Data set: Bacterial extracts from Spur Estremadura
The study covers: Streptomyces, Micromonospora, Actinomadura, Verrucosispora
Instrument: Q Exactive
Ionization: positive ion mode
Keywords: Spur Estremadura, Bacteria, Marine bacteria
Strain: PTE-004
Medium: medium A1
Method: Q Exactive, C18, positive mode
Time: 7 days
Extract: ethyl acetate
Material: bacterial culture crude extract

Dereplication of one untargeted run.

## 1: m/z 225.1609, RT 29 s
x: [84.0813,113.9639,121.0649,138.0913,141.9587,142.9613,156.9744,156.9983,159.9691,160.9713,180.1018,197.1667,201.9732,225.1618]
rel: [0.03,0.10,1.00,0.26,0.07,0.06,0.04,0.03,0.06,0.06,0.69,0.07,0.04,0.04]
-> Composition C12H21N2O2+; not identified further. Class: Phenols. Confidence 1.00.
Peak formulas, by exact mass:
121.0649: C8H9O+
138.0913: C8H12NO+ loss of C4H9NO
180.1018: C10H14NO2+ loss of C2H7N
225.1618: C12H21N2O2+ (precursor)
Possible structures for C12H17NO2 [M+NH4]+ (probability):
C4 0 N-Acyl Tyramine, CCCC(=O)NCCc1ccc(O)cc1 13%
not listed 87%

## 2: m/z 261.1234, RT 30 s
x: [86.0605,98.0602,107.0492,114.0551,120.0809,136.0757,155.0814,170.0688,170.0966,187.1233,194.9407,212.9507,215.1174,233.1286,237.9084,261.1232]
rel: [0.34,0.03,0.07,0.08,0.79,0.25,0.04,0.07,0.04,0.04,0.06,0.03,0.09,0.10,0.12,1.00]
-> C14H17N2O3+; most likely C14H16N2O3 as [M+H]+. No structure assigned. Class: Carboxylic acids and derivatives. Confidence 0.98.
Peak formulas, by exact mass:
86.0605: C4H8NO+
107.0492: C7H7O+
114.0551: C5H8NO2+
120.0809: C8H10N+
136.0757: C8H10NO+
155.0814: C7H11N2O2+
170.0966: C12H12N+ loss of C2H5NO3
187.1233: C12H15N2+ loss of C2H2O3
215.1174: C13H15N2O+ loss of CH2O2
233.1286: C13H17N2O2+ loss of CO
261.1232: C14H17N2O3+ (precursor)
Possible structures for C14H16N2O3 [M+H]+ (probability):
cyclo(-L-Phe-D-6-Hyp), O=C1C(Cc2ccccc2)N=C(O)C2(O)CCCN12 19%
cyclo(Phe-4-Hyp), O=C1C(Cc2ccccc2)N=C(O)C2CC(O)CN12 19%
3S-hydroxylcyclo(S-Pro-S-Phe), O=C1NC(Cc2ccccc2)C(=O)N2C(O)CCC12 3%
not listed 59%

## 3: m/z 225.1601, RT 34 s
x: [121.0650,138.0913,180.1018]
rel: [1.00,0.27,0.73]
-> Composition C12H21N2O2+; not identified further. Class: Phenols. Confidence 1.00.
Peak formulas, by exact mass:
121.0650: C8H9O+
138.0913: C8H12NO+ loss of C4H9NO
180.1018: C10H14NO2+ loss of C2H7N

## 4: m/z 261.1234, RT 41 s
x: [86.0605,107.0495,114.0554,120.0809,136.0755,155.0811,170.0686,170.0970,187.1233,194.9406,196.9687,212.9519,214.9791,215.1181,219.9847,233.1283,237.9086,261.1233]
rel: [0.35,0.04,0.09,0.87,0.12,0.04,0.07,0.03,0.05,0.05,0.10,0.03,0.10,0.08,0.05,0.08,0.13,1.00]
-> Composition C14H17N2O3+; not identified further. Class: Carboxylic acids and derivatives. Confidence 1.00.
Peak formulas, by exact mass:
86.0605: C4H8NO+
107.0495: C7H7O+
114.0554: C5H8NO2+
120.0809: C8H10N+
136.0755: C8H10NO+
155.0811: C7H11N2O2+
187.1233: C12H15N2+ loss of C2H2O3
215.1181: C13H15N2O+ loss of CH2O2
233.1283: C13H17N2O2+ loss of CO
261.1233: C14H17N2O3+ (precursor)

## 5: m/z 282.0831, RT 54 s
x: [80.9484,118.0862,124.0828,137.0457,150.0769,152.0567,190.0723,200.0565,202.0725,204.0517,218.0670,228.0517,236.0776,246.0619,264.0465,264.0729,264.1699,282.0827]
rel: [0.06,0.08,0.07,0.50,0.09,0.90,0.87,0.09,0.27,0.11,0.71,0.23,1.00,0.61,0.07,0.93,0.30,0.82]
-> C10H12N5O5+; most likely C10H11N5O5 as [M+H]+. No structure assigned. Class: Carboxylic acids and derivatives. Confidence 0.96.
Peak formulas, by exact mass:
204.0517: C8H6N5O2+ loss of C2H6O3
218.0670: C9H8N5O2+ loss of CH2O2 + H2O
228.0517: C10H6N5O2+ loss of 3 H2O
236.0776: C9H10N5O3+ loss of CH2O2
246.0619: C10H8N5O3+ loss of 2 H2O
264.0729: C10H10N5O4+ loss of H2O
282.0827: C10H12N5O5+ (precursor)
Possible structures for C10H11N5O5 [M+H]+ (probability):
2-[(6-oxo-1,7-dihydropurin-2-yl)amino]pentanedioic acid, O=C(O)CCC(Nc1nc2nc[nH]c2c(=O)[nH]1)C(=O)O 44%
Nc1nc2c(nc3n2C2OC(C3O)C(O)C2O)c(=O)[nH]1 13%
not listed 43%

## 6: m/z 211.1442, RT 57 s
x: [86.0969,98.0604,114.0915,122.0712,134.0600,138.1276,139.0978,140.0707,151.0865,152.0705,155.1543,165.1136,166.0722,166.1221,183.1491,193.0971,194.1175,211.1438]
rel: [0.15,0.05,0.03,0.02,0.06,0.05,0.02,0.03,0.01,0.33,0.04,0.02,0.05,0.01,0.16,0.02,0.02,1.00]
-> Composition C11H19N2O2+; not identified further. Class: Carboxylic acids and derivatives. Confidence 1.00.
Peak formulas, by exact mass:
86.0969: C5H12N+
98.0604: C5H8NO+
114.0915: C6H12NO+ loss of C5H7NO
134.0600: C8H8NO+ loss of C3H11NO
138.1276: C9H16N+ loss of C2H3NO2
140.0707: C7H10NO2+ loss of C4H9N
151.0865: C8H11N2O+ loss of C3H8O
152.0705: C8H10NO2+ loss of C3H9N
155.1543: C9H19N2+ loss of C2O2
166.1221: C10H16NO+ loss of CH3NO
183.1491: C10H19N2O+ loss of CO
194.1175: C11H16NO2+ loss of NH3
211.1438: C11H19N2O2+ (precursor)

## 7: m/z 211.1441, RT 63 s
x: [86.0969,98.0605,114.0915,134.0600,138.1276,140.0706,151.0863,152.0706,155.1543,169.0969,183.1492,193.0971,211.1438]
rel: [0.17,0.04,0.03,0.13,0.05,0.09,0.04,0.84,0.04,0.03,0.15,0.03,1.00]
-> Composition C11H19N2O2+; not identified further. Class: Carboxylic acids and derivatives. Confidence 1.00.
Peak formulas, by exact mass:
86.0969: C5H12N+
98.0605: C5H8NO+
134.0600: C8H8NO+ loss of C3H11NO
138.1276: C9H16N+ loss of C2H3NO2
140.0706: C7H10NO2+ loss of C4H9N
151.0863: C8H11N2O+ loss of C3H8O
152.0706: C8H10NO2+ loss of C3H9N
155.1543: C9H19N2+ loss of C2O2
183.1492: C10H19N2O+ loss of CO
211.1438: C11H19N2O2+ (precursor)

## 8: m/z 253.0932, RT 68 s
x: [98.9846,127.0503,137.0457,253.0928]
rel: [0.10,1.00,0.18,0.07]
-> Composition C10H13N4O4+; not identified further. Confidence 1.00.
Peak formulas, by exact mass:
127.0503: C5H7N2O2+
137.0457: C5H5N4O+
253.0928: C10H13N4O4+ (precursor)

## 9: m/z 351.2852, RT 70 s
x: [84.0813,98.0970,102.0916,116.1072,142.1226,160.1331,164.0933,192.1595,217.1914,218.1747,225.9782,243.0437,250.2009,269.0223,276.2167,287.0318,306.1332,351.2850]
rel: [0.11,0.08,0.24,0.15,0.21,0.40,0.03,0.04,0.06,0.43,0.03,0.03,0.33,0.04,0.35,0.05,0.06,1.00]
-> C17H39N2O5+; most likely C17H38N2O5 as [M+H]+. No structure assigned. Confidence 0.97.
Peak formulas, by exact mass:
84.0813: C5H10N+
98.0970: C6H12N+
102.0916: C5H12NO+
116.1072: C6H14NO+
142.1226: C8H16NO+
160.1331: C8H18NO2+
192.1595: C9H22NO3+
217.1914: C11H25N2O2+
218.1747: C11H24NO3+
250.2009: C12H28NO4+
276.2167: C14H30NO4+ loss of C3H9NO
351.2850: C17H39N2O5+ (precursor)

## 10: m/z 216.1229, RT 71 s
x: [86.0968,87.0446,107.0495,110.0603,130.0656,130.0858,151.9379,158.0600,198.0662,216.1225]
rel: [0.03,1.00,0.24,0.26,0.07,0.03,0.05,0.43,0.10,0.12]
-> Composition C10H18NO4+; not identified further. Confidence 0.99.
Peak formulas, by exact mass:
87.0446: C4H7O2+
107.0495: C7H7O+
110.0603: C6H8NO+
130.0656: C9H8N+ loss of CH10O4
216.1225: C10H18NO4+ (precursor)

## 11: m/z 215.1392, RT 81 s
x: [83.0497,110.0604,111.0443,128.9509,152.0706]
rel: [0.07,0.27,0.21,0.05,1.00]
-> Composition C10H19N2O3+; not identified further. Confidence 0.99.
Peak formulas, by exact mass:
83.0497: C5H7O+
110.0604: C6H8NO+
111.0443: C6H7O2+
152.0706: C8H10NO2+ loss of C2H9NO

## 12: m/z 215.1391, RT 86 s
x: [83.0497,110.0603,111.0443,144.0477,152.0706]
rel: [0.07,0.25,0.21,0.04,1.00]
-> Composition C10H19N2O3+; not identified further. Confidence 0.99.
Peak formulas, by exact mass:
83.0497: C5H7O+
110.0603: C6H8NO+
111.0443: C6H7O2+
152.0706: C8H10NO2+ loss of C2H9NO

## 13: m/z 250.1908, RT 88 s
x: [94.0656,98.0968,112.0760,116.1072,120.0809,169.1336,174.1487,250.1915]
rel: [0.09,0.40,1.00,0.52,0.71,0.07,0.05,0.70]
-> Composition C14H24N3O+; not identified further. Confidence 0.96.
Peak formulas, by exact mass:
94.0656: C6H8N+
98.0968: C6H12N+
112.0760: C6H10NO+
116.1072: C6H14NO+
120.0809: C8H10N+
169.1336: C9H17N2O+ loss of C5H7N
250.1915: C14H24N3O+ (precursor)

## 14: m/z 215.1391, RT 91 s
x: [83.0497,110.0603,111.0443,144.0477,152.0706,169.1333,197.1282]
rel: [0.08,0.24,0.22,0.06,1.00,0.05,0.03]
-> Composition C10H19N2O3+; not identified further. Confidence 0.99.
Peak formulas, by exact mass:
83.0497: C5H7O+
110.0603: C6H8NO+
111.0443: C6H7O2+
152.0706: C8H10NO2+ loss of C2H9NO
169.1333: C9H17N2O+ loss of CH2O2

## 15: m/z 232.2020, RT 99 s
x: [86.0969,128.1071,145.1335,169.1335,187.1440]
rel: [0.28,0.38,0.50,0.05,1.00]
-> C11H26N3O2+; most likely C11H22N2O2 as [M+NH4]+. No structure assigned. Class: Carboxylic acids and derivatives. Confidence 0.90.
Peak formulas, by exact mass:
86.0969: C5H12N+
128.1071: C7H14NO+
145.1335: C7H17N2O+ loss of C4H9NO
169.1335: C9H17N2O+ loss of C2H9NO
187.1440: C9H19N2O2+ loss of C2H7N

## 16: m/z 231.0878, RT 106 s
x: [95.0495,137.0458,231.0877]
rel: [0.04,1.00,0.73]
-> Tentative composition C11H11N4O2+. Confidence 0.50.
Peak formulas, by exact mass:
137.0458: C5H5N4O+ loss of C6H6O
231.0877: C11H11N4O2+ (precursor)

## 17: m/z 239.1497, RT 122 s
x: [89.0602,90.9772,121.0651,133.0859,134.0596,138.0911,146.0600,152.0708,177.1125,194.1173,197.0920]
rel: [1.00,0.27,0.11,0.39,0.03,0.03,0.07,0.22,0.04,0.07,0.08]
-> Composition C10H23O6+; not identified further. Class: Organooxygen compounds. Possibly formed in the source. Confidence 1.00.
Peak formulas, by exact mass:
89.0602: C4H9O2+
121.0651: C8H9O+
133.0859: C6H13O3+

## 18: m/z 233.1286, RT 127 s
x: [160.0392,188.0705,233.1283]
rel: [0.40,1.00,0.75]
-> C13H17N2O2+; most likely C13H16N2O2 as [M+H]+. No structure assigned. Confidence 0.93.
Peak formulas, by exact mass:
160.0392: C9H6NO2+ loss of C4H11N
188.0705: C11H10NO2+ loss of C2H7N
233.1283: C13H17N2O2+ (precursor)
Possible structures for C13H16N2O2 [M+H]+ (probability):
2-[3-(dimethylamino)propyl]isoindole-1,3-dione, CN(C)CCCN1C(=O)c2ccccc2C1=O 15%
not listed 85%

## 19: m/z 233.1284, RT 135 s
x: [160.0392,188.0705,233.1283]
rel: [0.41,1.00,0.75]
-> C13H17N2O2+; most likely C13H16N2O2 as [M+H]+. No structure assigned. Confidence 0.93.
Peak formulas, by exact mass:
160.0392: C9H6NO2+ loss of C4H11N
188.0705: C11H10NO2+ loss of C2H7N
233.1283: C13H17N2O2+ (precursor)
Possible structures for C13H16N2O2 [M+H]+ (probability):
2-[3-(dimethylamino)propyl]isoindole-1,3-dione, CN(C)CCCN1C(=O)c2ccccc2C1=O 15%
not listed 85%

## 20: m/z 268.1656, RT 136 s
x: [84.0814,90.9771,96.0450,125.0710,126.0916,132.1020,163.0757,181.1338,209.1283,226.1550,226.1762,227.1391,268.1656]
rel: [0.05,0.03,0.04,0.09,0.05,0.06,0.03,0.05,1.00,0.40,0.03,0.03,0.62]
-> C13H22N3O3+; most likely C13H21N3O3 as [M+H]+. No structure assigned. Class: Carboxylic acids and derivatives. Confidence 0.94.
Peak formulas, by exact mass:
84.0814: C5H10N+
96.0450: C5H6NO+
125.0710: C6H9N2O+
126.0916: C7H12NO+
132.1020: C6H14NO2+
181.1338: C10H17N2O+ loss of C3H5NO2
209.1283: C11H17N2O2+ loss of C2H5NO
226.1550: C11H20N3O2+ loss of C2H2O
268.1656: C13H22N3O3+ (precursor)
Possible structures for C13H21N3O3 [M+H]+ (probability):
CC(=O)NCCCCC1NC(=O)C2CCCN2C1=O (in silico) 21%
not listed 79%

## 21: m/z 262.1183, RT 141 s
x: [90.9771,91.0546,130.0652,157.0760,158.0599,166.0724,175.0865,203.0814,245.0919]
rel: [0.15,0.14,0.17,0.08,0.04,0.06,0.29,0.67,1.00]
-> Composition C13H16N3O3+; not identified further. Confidence 1.00.
Peak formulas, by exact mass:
91.0546: C7H7+
130.0652: C9H8N+
157.0760: C10H9N2+
175.0865: C10H11N2O+ loss of C3H5NO2
203.0814: C11H11N2O2+ loss of C2H5NO
245.0919: C13H13N2O3+ loss of NH3

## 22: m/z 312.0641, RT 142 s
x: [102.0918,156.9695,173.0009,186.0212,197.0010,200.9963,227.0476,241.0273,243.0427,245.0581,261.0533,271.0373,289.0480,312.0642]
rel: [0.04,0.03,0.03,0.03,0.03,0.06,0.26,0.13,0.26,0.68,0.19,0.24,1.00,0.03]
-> No confident match or formula.

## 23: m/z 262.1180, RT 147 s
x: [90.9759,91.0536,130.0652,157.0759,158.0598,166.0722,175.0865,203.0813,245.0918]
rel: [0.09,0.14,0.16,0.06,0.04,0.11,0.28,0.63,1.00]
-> Composition C13H16N3O3+; not identified further. Confidence 1.00.
Peak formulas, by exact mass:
91.0536: C7H7+
130.0652: C9H8N+
157.0759: C10H9N2+
158.0598: C10H8NO+
175.0865: C10H11N2O+ loss of C3H5NO2
203.0813: C11H11N2O2+ loss of C2H5NO
245.0918: C13H13N2O3+ loss of NH3

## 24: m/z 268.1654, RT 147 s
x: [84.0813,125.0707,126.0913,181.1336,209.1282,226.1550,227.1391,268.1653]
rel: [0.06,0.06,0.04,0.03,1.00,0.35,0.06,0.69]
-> C13H22N3O3+; most likely C13H21N3O3 as [M+H]+. No structure assigned. Class: Carboxylic acids and derivatives. Confidence 0.95.
Peak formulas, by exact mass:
84.0813: C5H10N+
125.0707: C6H9N2O+
126.0913: C7H12NO+
209.1282: C11H17N2O2+ loss of C2H5NO
226.1550: C11H20N3O2+ loss of C2H2O
227.1391: C11H19N2O3+ loss of C2H3N
268.1653: C13H22N3O3+ (precursor)
Possible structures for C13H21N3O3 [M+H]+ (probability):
CC(=O)NCCCCC1NC(=O)C2CCCN2C1=O (in silico) 21%
not listed 79%

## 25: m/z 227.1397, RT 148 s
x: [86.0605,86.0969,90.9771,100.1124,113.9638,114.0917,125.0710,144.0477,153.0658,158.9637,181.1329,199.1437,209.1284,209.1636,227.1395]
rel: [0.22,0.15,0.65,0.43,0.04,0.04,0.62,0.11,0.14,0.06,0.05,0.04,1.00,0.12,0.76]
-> C11H19N2O3+; most likely C11H18N2O3 as [M+H]+. No structure assigned. Class: Carboxylic acids and derivatives. Confidence 0.95.
Peak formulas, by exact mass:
86.0605: C4H8NO+
86.0969: C5H12N+
100.1124: C6H14N+
125.0710: C6H9N2O+
153.0658: C7H9N2O2+ loss of C4H10O
181.1329: C10H17N2O+ loss of CH2O2
209.1284: C11H17N2O2+ loss of H2O
227.1395: C11H19N2O3+ (precursor)
Possible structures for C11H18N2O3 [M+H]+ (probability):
CC(C)CC1NC(=O)C2C(O)CCN2C1=O 16%
cyclo(2-Hydroxy-Pro-Leu), CC(C)CC1NC(=O)C2(O)CCCN2C1=O 8%
CC(C)CC1N=C(O)C2CCC(O)N2C1=O 4%
not listed 72%

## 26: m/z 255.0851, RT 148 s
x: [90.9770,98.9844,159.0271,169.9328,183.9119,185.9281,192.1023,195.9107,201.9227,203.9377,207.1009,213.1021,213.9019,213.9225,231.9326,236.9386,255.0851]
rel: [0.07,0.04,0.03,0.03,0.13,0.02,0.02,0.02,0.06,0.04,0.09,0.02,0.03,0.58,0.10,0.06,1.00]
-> No annotation.

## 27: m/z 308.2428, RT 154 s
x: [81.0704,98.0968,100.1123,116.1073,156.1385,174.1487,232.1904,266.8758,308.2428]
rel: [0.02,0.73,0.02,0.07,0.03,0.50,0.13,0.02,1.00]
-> C15H34NO5+; most likely C15H33NO5 as [M+H]+. No structure assigned. Class: Organooxygen compounds. Confidence 0.92.
Peak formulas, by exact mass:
98.0968: C6H12N+
116.1073: C6H14NO+
156.1385: C9H18NO+
174.1487: C9H20NO2+
232.1904: C12H26NO3+ loss of C3H8O2
308.2428: C15H34NO5+ (precursor)

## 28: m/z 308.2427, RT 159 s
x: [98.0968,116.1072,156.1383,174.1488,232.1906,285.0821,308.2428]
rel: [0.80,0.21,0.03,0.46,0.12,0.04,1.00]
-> C15H34NO5+; most likely C15H33NO5 as [M+H]+. No structure assigned. Class: Organooxygen compounds. Confidence 0.92.
Peak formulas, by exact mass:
98.0968: C6H12N+
116.1072: C6H14NO+
174.1488: C9H20NO2+
232.1906: C12H26NO3+ loss of C3H8O2
308.2428: C15H34NO5+ (precursor)

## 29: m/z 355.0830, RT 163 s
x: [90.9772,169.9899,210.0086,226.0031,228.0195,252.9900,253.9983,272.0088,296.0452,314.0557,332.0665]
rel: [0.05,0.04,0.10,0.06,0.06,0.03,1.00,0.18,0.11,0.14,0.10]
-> No confident match or formula.
